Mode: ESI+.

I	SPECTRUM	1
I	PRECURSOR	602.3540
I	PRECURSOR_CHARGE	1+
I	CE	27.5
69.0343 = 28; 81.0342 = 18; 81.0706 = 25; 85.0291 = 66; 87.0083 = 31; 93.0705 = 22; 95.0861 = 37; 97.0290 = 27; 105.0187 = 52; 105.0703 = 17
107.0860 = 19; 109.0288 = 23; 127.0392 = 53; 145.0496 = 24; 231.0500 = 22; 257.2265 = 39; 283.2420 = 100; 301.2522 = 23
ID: Likely formula C30H48O11 ([M+NH4]+, ion C30H52NO11+).
Possible structures for C30H48O11 [M+NH4]+ (probability): CC(O)C1(O)CCC2C3CCC4CC(OC5OC(COC(=O)CC(=O)O)C(O)C(O)C5O)CCC4(C)C3CCC21C (in silico): 11%; other: 89%
Peaks: 69.0343 = C4H5O+; 81.0342 = C5H5O+; 81.0706 = C6H9+; 85.0291 = C4H5O2+; 87.0083 = C3H3O3+; 93.0705 = C7H9+; 95.0861 = C7H11+; 97.0290 = C5H5O2+; 105.0187 = C3H5O4+; 105.0703 = C8H9+; 107.0860 = C8H11+; 109.0288 = C6H5O2+; 127.0392 = C6H7O3+; 145.0496 = C6H9O4+; 231.0500 = C9H11O7+; 257.2265 = C19H29+; 283.2420 = C21H31+; 301.2522 = C21H33O+

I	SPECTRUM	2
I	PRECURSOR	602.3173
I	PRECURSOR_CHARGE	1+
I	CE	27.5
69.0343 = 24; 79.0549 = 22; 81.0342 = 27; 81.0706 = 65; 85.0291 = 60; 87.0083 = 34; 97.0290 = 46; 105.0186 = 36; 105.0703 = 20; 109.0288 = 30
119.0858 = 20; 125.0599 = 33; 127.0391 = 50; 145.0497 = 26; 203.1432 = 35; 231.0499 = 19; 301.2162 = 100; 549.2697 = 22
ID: Likely formula C29H44O12 ([M+NH4]+, ion C29H48NO12+).
Peaks: 69.0343 = C4H5O+; 79.0549 = C6H7+; 81.0342 = C5H5O+; 81.0706 = C6H9+; 85.0291 = C4H5O2+; 87.0083 = C3H3O3+; 97.0290 = C5H5O2+; 105.0186 = C3H5O4+; 105.0703 = C8H9+; 109.0288 = C6H5O2+; 119.0858 = C9H11+; 125.0599 = C7H9O2+; 127.0391 = C6H7O3+; 145.0497 = C6H9O4+; 203.1432 = C14H19O+; 231.0499 = C9H11O7+; 301.2162 = C20H29O2+; 549.2697 = C29H41O10+

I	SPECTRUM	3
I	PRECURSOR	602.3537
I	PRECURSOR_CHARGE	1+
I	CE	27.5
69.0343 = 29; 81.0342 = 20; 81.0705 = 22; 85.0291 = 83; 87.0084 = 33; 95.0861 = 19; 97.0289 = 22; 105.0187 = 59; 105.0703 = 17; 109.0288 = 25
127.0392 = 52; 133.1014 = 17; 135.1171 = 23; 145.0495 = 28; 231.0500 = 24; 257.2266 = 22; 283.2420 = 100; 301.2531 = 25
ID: Likely formula C30H48O11 ([M+NH4]+, ion C30H52NO11+). Class: Steroids and steroid derivatives.
Possible structures for C30H48O11 [M+NH4]+ (probability): CC(O)C1(O)CCC2C3CCC4CC(OC5OC(COC(=O)CC(=O)O)C(O)C(O)C5O)CCC4(C)C3CCC21C (in silico): 11%; other: 89%
Peaks: 69.0343 = C4H5O+; 81.0342 = C5H5O+; 81.0705 = C6H9+; 85.0291 = C4H5O2+; 87.0084 = C3H3O3+; 95.0861 = C7H11+; 97.0289 = C5H5O2+; 105.0187 = C3H5O4+; 105.0703 = C8H9+; 109.0288 = C6H5O2+; 127.0392 = C6H7O3+; 133.1014 = C10H13+; 135.1171 = C10H15+; 145.0495 = C6H9O4+; 231.0500 = C9H11O7+; 257.2266 = C19H29+; 283.2420 = C21H31+; 301.2531 = C21H33O+

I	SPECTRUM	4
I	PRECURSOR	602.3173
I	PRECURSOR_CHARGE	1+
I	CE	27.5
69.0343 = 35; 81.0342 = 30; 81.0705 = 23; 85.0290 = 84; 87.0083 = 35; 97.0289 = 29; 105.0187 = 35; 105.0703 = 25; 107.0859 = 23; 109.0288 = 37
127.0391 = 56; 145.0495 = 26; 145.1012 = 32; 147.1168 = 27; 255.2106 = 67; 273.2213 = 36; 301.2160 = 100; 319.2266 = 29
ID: Likely formula C29H44O12 ([M+NH4]+, ion C29H48NO12+). Class: Prenol lipids.
Peaks: 69.0343 = C4H5O+; 81.0342 = C5H5O+; 81.0705 = C6H9+; 85.0290 = C4H5O2+; 87.0083 = C3H3O3+; 97.0289 = C5H5O2+; 105.0187 = C3H5O4+; 105.0703 = C8H9+; 107.0859 = C8H11+; 109.0288 = C6H5O2+; 127.0391 = C6H7O3+; 145.0495 = C6H9O4+; 145.1012 = C11H13+; 147.1168 = C11H15+; 255.2106 = C19H27+; 273.2213 = C19H29O+; 301.2160 = C20H29O2+; 319.2266 = C20H31O3+

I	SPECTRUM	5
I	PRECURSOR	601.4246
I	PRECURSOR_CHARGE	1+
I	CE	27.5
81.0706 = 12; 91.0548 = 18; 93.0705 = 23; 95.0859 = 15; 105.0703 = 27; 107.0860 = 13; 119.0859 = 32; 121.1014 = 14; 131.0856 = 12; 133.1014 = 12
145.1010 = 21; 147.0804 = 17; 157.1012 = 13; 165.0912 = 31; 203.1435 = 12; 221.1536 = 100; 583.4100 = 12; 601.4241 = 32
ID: The ion is C40H57O4+. Class: Prenol lipids.
Peaks: 81.0706 = C6H9+; 91.0548 = C7H7+; 93.0705 = C7H9+; 95.0859 = C7H11+; 105.0703 = C8H9+; 107.0860 = C8H11+; 119.0859 = C9H11+; 121.1014 = C9H13+; 131.0856 = C10H11+; 133.1014 = C10H13+; 145.1010 = C11H13+; 147.0804 = C10H11O+; 157.1012 = C12H13+; 165.0912 = C10H13O2+; 203.1435 = C14H19O+; 221.1536 = C14H21O2+; 601.4241 = C40H57O4+ precursor

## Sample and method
Organism listed for the study: Sagittaria trifolia
Acquired on: Q Exactive
Study: Reference metabolome of Sagittaria trifolia, several tissues, redundant spectra removed
